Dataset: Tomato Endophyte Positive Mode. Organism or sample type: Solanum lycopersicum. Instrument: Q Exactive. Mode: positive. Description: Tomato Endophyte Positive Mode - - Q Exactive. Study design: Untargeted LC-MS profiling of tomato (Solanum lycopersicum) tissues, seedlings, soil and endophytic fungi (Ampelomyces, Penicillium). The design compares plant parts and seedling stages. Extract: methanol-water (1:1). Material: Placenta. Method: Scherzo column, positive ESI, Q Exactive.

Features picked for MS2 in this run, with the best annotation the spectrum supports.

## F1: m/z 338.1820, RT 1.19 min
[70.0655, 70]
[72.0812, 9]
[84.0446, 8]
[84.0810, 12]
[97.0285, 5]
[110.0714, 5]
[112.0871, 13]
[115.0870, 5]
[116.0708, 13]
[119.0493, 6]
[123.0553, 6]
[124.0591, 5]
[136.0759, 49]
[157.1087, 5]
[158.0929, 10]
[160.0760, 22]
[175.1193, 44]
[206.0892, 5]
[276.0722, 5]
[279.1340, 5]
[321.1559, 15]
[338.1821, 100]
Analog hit: 2-(2-amino-3-phenylpropanamido)-5-carbamimidamidopentanoic acid | N=C(N)NCCCC(NC(=O)C(N)Cc1ccccc1)C(=O)O | [M+H]+ | delta +15.9949 | +O. Ion C15H24N5O4+, neutral C15H23N5O4. The formula is firmer than the structure.
Peak assignments: 338.1821 = precursor; 321.1559 = C15H21N4O4+ (NH3 lost); 279.1340 = C14H19N2O4+ (CH5N3 lost); 206.0892 = C5H12N5O4+; 175.1193 = C6H15N4O2+; 158.0929 = C6H12N3O2+; 157.1087 = C6H13N4O+; 136.0759 = C8H10NO+; 119.0493 = C8H7O+; 116.0708 = C5H10NO2+; 115.0870 = C5H11N2O+; 112.0871 = C5H10N3+; 72.0812 = C4H10N+; 70.0655 = C4H8N+

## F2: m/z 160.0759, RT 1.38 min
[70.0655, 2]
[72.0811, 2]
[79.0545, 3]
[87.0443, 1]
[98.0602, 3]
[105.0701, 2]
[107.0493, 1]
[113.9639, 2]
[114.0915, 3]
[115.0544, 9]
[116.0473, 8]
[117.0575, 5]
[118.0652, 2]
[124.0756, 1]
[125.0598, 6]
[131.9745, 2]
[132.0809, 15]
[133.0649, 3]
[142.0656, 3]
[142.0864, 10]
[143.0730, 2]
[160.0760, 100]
The ion is C10H10NO+. Confidence 1.00.
Peak assignments: 160.0760 = precursor; 143.0730 = C10H9N+•; 142.0656 = C10H8N+ (H2O lost); 133.0649 = C9H9O+ (HCN lost); 132.0809 = C9H10N+ (CO lost); 118.0652 = C8H8N+ (C2H2O lost); 117.0575 = C8H7N+•; 115.0544 = C9H7+ (CH3NO lost); 107.0493 = C7H7O+ (C3H3N lost); 105.0701 = C8H9+ (C2HNO lost); 79.0545 = C6H7+ (C4H3NO lost)

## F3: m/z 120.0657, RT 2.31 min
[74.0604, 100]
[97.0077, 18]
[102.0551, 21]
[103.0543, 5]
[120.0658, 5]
C4H10NO3+; most likely C4H9NO3 as [M+H]+. No structure assigned. Class: Carboxylic acids and derivatives. Confidence 0.97.
Peak assignments: 120.0658 = precursor; 102.0551 = C4H8NO2+ (H2O lost); 74.0604 = C3H8NO+ (CH2O2 lost)
Structure candidates for C4H9NO3 [M+H]+, most likely first: threonine, CC(O)C(N)C(=O)O 0.41; none of these 0.59

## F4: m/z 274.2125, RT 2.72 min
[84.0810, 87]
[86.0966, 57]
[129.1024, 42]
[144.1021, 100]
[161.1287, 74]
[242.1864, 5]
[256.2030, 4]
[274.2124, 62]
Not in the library, but it fragments like H-Lys-Leu-OH (CC(C)CC(NC(=O)C(N)CCCCN)C(=O)O) offset by +14.0157 = +CH2. That gives C13H27N3O3 ([M+H]+). Likely change: one more CH2 (methylated form or homolog). Treat the relationship as a lead only.
Peak assignments: 274.2124 = precursor; 256.2030 = C13H26N3O2+ (H2O lost); 242.1864 = C12H24N3O2+ (CH4O lost); 161.1287 = C7H17N2O2+; 144.1021 = C7H14NO2+; 129.1024 = C6H13N2O+; 86.0966 = C5H12N+; 84.0810 = C5H10N+

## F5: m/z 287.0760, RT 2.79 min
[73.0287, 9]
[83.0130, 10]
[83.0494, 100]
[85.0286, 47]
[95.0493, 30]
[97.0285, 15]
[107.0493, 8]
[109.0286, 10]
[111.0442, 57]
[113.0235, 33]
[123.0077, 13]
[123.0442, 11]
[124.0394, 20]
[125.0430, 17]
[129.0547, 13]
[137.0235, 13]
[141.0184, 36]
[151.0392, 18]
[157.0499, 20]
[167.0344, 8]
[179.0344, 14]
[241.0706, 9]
Ion formula probably C12H15O8+. Confidence 0.78.
Peak assignments: 241.0706 = C11H13O6+ (CH2O2 lost); 179.0344 = C9H7O4+; 167.0344 = C8H7O4+; 157.0499 = C7H9O4+; 151.0392 = C8H7O3+; 141.0184 = C6H5O4+; 137.0235 = C7H5O3+; 129.0547 = C6H9O3+; 123.0442 = C7H7O2+; 113.0235 = C5H5O3+; 111.0442 = C6H7O2+; 109.0286 = C6H5O2+; 107.0493 = C7H7O+; 97.0285 = C5H5O2+; 95.0493 = C6H7O+; 85.0286 = C4H5O2+; 83.0494 = C5H7O+; 83.0130 = C4H3O2+; 73.0287 = C3H5O2+

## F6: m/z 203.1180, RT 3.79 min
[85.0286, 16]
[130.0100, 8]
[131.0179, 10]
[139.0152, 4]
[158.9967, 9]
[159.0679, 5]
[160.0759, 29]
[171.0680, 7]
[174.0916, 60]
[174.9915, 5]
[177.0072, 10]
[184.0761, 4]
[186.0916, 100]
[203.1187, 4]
C12H15N2O+; most likely C12H14N2O as [M+H]+. No structure assigned. Confidence 0.98.
Peak assignments: 203.1187 = precursor; 186.0916 = C12H12NO+ (NH3 lost); 174.0916 = C11H12NO+ (CH3N lost); 160.0759 = C10H10NO+ (C2H5N lost)
Structure candidates for C12H14N2O [M+H]+, most likely first: Tetrahydroharmol, CC1NCCc2c1[nH]c1cc(O)ccc21 0.20; 1-methyl-2,3,4,9-tetrahydro-1H-pyrido[3,4-b]indol-6-ol, CC1NCCc2c1[nH]c1ccc(O)cc21 0.19; 1,2,3,4,5,6-hexahydroazepino[4,5-b]indol-8-ol, Oc1ccc2c3c([nH]c2c1)CCNCC3 0.03; none of these 0.58

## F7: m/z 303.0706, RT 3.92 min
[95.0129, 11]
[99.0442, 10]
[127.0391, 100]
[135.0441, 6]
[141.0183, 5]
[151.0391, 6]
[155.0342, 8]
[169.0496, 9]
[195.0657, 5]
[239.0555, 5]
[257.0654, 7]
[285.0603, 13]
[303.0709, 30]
Precursor ion composition C12H15O9+; no structure assigned.
Peak assignments: 303.0709 = precursor; 285.0603 = C12H13O8+ (H2O lost); 257.0654 = C11H13O7+ (CH2O2 lost); 239.0555 = C11H11O6+ (CH2O2 + H2O lost); 195.0657 = C10H11O4+; 169.0496 = C8H9O4+; 155.0342 = C7H7O4+; 151.0391 = C8H7O3+; 141.0183 = C6H5O4+; 135.0441 = C8H7O2+; 127.0391 = C6H7O3+; 99.0442 = C5H7O2+; 95.0129 = C5H3O2+

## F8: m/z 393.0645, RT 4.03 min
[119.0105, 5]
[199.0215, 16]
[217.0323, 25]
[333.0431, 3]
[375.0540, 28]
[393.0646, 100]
The ion is C12H18NaO13+. Confidence 1.00.
Peak assignments: 393.0646 = precursor; 375.0540 = C12H16NaO12+ (H2O lost); 333.0431 = C10H14NaO11+ (C2H4O2 lost); 217.0323 = C6H10NaO7+; 199.0215 = C6H8NaO6+; 119.0105 = C5H4NaO2+

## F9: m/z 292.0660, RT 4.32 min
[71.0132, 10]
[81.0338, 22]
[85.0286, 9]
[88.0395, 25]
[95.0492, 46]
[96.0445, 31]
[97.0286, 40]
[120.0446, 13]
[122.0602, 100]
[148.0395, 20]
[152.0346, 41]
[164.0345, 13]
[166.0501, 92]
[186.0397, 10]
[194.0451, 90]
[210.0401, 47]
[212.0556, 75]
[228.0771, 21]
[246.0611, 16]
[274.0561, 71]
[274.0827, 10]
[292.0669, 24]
Precursor ion composition C10H14NO9+; no structure assigned.
Peak assignments: 292.0669 = precursor; 274.0561 = C10H12NO8+ (H2O lost); 246.0611 = C9H12NO7+ (CH2O2 lost); 212.0556 = C9H10NO5+ (CH4O4 lost); 210.0401 = C9H8NO5+ (CH6O4 lost); 194.0451 = C9H8NO4+ (CH6O5 lost); 186.0397 = C7H8NO5+; 166.0501 = C8H8NO3+; 164.0345 = C8H6NO3+; 152.0346 = C7H6NO3+; 148.0395 = C8H6NO2+; 122.0602 = C7H8NO+; 120.0446 = C7H6NO+; 97.0286 = C5H5O2+; 96.0445 = C5H6NO+; 95.0492 = C6H7O+; 88.0395 = C3H6NO2+; 85.0286 = C4H5O2+; 81.0338 = C5H5O+; 71.0132 = C3H3O2+

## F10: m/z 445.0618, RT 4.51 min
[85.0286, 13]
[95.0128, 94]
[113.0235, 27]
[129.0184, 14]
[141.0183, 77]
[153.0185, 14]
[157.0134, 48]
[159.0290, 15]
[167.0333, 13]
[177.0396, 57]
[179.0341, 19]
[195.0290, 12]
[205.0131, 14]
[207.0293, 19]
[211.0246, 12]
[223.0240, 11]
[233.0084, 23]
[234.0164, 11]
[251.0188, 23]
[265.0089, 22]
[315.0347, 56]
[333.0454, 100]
Formula C17H16O14 ([M+H]+), rings plus double bonds: 10. No structure assigned.
Peak assignments: 333.0454 = C12H13O11+; 315.0347 = C12H11O10+; 251.0188 = C11H7O7+; 234.0164 = C11H6O6+•; 223.0240 = C10H7O6+; 211.0246 = C9H7O6+; 207.0293 = C10H7O5+; 195.0290 = C9H7O5+; 179.0341 = C9H7O4+; 177.0396 = C6H9O6+; 167.0333 = C8H7O4+; 159.0290 = C6H7O5+; 157.0134 = C6H5O5+; 153.0185 = C7H5O4+; 141.0183 = C6H5O4+; 129.0184 = C5H5O4+; 113.0235 = C5H5O3+; 95.0128 = C5H3O2+; 85.0286 = C4H5O2+

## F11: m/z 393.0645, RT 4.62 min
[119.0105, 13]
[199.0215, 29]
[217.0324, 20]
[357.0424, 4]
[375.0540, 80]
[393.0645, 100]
The ion is C12H18NaO13+. Confidence 1.00.
Peak assignments: 393.0645 = precursor; 375.0540 = C12H16NaO12+ (H2O lost); 217.0324 = C6H10NaO7+; 199.0215 = C6H8NaO6+; 119.0105 = C5H4NaO2+

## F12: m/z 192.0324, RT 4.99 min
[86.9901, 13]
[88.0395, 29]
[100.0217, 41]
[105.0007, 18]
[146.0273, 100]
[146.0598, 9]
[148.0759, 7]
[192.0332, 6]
Level 3: related to the [M+H]+ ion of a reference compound, CC(NC(CS)C(=O)O)C(=O)O, with -H2 (-2.0157 Da). Ion C6H10NO4S+, neutral C6H9NO4S. Probably two fewer hydrogens (one more ring or double bond); the site is not known. The scaffold is a hypothesis.
Peak assignments: 192.0332 = precursor; 146.0273 = C5H8NO2S+ (CH2O2 lost); 105.0007 = C3H5O2S+ (C3H5NO2 lost); 100.0217 = C4H6NS+ (C2H4O4 lost); 88.0395 = C3H6NO2+; 86.9901 = C3H3OS+

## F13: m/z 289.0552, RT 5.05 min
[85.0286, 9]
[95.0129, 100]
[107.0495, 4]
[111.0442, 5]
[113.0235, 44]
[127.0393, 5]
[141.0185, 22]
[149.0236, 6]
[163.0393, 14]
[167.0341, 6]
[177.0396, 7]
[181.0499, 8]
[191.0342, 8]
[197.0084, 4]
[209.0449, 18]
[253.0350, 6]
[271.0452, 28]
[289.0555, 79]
The ion is C11H13O9+. Confidence 0.96.
Peak assignments: 289.0555 = precursor; 271.0452 = C11H11O8+ (H2O lost); 253.0350 = C11H9O7+ (2 H2O lost); 209.0449 = C10H9O5+ (CH4O4 lost); 197.0084 = C8H5O6+ (C3H8O3 lost); 191.0342 = C10H7O4+ (CH6O5 lost); 181.0499 = C9H9O4+; 177.0396 = C6H9O6+; 167.0341 = C8H7O4+; 163.0393 = C9H7O3+; 149.0236 = C8H5O3+; 141.0185 = C6H5O4+; 127.0393 = C6H7O3+; 113.0235 = C5H5O3+; 111.0442 = C6H7O2+; 107.0495 = C7H7O+; 95.0129 = C5H3O2+; 85.0286 = C4H5O2+

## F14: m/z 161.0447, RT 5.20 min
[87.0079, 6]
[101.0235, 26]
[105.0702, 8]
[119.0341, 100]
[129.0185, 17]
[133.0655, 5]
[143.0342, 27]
The ion is C6H9O5+. Confidence 1.00.
Peak assignments: 143.0342 = C6H7O4+ (H2O lost); 129.0185 = C5H5O4+ (CH4O lost); 119.0341 = C4H7O4+ (C2H2O lost); 101.0235 = C4H5O3+ (C2H4O2 lost); 87.0079 = C3H3O3+ (C3H6O2 lost)

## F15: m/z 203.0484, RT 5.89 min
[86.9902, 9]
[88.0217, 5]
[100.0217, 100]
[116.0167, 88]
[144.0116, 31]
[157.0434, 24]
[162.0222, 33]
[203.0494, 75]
The ion is C7H11N2O3S+. Class: Carboxylic acids and derivatives. Confidence 0.99.
Peak assignments: 203.0494 = precursor; 162.0222 = C5H8NO3S+ (C2H3N lost); 157.0434 = C6H9N2OS+ (CH2O2 lost); 144.0116 = C5H6NO2S+ (C2H5NO lost); 116.0167 = C4H6NOS+ (C3H5NO2 lost); 100.0217 = C4H6NS+; 88.0217 = C3H6NS+; 86.9902 = C3H3OS+

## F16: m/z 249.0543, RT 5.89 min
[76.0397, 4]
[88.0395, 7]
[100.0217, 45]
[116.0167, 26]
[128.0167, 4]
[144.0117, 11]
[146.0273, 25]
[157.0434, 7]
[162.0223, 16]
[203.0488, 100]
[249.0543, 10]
C8H13N2O5S+; most likely C8H12N2O5S as [M+H]+. No structure assigned. Class: Carboxylic acids and derivatives. Confidence 0.99.
Peak assignments: 249.0543 = precursor; 203.0488 = C7H11N2O3S+ (CH2O2 lost); 162.0223 = C5H8NO3S+ (C3H5NO2 lost); 157.0434 = C6H9N2OS+ (C2H4O4 lost); 146.0273 = C5H8NO2S+; 144.0117 = C5H6NO2S+; 128.0167 = C5H6NOS+; 116.0167 = C4H6NOS+; 100.0217 = C4H6NS+; 88.0395 = C3H6NO2+; 76.0397 = C2H6NO2+
Structure candidates for C8H12N2O5S [M+H]+, most likely first: CC1(C(=O)O)NC(C(=O)NCC(=O)O)CS1 (in silico) 0.17; O=C(O)CNC(=O)C1CSCC(C(=O)O)N1 (in silico) 0.03; none of these 0.80

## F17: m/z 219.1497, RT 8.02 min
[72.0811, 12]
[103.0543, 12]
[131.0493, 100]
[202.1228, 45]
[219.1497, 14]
The ion is C13H19N2O+. Class: Cinnamic acids and derivatives. Confidence 1.00.
Peak assignments: 219.1497 = precursor; 202.1228 = C13H16NO+ (NH3 lost); 131.0493 = C9H7O+ (C4H12N2 lost); 103.0543 = C8H7+; 72.0811 = C4H10N+

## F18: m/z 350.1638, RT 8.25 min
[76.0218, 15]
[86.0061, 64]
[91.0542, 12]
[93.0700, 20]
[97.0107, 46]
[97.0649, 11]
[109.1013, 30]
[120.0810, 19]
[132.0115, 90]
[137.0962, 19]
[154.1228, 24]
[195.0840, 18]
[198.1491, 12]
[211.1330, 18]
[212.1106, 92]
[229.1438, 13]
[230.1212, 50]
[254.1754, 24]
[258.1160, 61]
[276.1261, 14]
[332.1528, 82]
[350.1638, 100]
C15H28NO6S+; most likely C15H27NO6S as [M+H]+. No structure assigned. Confidence 0.90.
Peak assignments: 350.1638 = precursor; 332.1528 = C15H26NO5S+ (H2O lost); 276.1261 = C12H22NO4S+ (C3H6O2 lost); 258.1160 = C12H20NO3S+ (C3H8O3 lost); 254.1754 = C14H24NO3+ (CH4O3S lost); 230.1212 = C11H20NO2S+; 229.1438 = C12H21O4+; 212.1106 = C11H18NOS+; 211.1330 = C12H19O3+; 198.1491 = C11H20NO2+; 154.1228 = C9H16NO+; 137.0962 = C9H13O+; 132.0115 = C4H6NO2S+; 120.0810 = C8H10N+; 109.1013 = C8H13+; 97.0649 = C6H9O+; 97.0107 = C5H5S+; 93.0700 = C7H9+; 91.0542 = C7H7+; 86.0061 = C3H4NS+; 76.0218 = C2H6NS+
Structure candidates for C15H27NO6S [M+H]+, most likely first: O=C(CCCCCCCC1NC(C(=O)O)CS1)OCC(O)CO (in silico) 0.21; none of these 0.79

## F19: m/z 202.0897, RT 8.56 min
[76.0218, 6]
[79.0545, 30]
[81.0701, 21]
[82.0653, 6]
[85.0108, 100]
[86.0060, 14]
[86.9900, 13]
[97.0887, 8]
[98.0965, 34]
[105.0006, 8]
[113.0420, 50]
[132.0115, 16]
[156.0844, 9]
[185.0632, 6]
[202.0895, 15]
The ion is C9H16NO2S+. Class: Carboxylic acids and derivatives. Confidence 0.99.
Peak assignments: 202.0895 = precursor; 185.0632 = C9H13O2S+ (NH3 lost); 156.0844 = C8H14NS+ (CH2O2 lost); 132.0115 = C4H6NO2S+ (C5H10 lost); 113.0420 = C6H9S+ (C3H7NO2 lost); 105.0006 = C3H5O2S+ (C6H11N lost); 98.0965 = C6H12N+; 86.9900 = C3H3OS+; 86.0060 = C3H4NS+; 85.0108 = C4H5S+; 82.0653 = C5H8N+; 81.0701 = C6H9+; 79.0545 = C6H7+; 76.0218 = C2H6NS+

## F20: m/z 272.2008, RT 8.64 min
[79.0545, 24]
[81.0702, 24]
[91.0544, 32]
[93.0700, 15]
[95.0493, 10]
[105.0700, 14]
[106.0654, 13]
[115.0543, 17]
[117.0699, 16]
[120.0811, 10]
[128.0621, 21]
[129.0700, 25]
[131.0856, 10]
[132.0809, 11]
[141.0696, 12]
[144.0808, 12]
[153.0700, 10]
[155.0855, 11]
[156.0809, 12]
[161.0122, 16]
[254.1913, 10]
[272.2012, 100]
Ion formula probably C18H26NO+. Confidence 0.53.
Peak assignments: 272.2012 = precursor; 254.1913 = C18H24N+ (H2O lost); 156.0809 = C11H10N+; 155.0855 = C12H11+; 144.0808 = C10H10N+; 141.0696 = C11H9+; 132.0809 = C9H10N+; 131.0856 = C10H11+; 129.0700 = C10H9+; 128.0621 = C10H8+•; 120.0811 = C8H10N+; 117.0699 = C9H9+; 115.0543 = C9H7+; 106.0654 = C7H8N+; 105.0700 = C8H9+; 95.0493 = C6H7O+; 93.0700 = C7H9+; 91.0544 = C7H7+; 81.0702 = C6H9+; 79.0545 = C6H7+
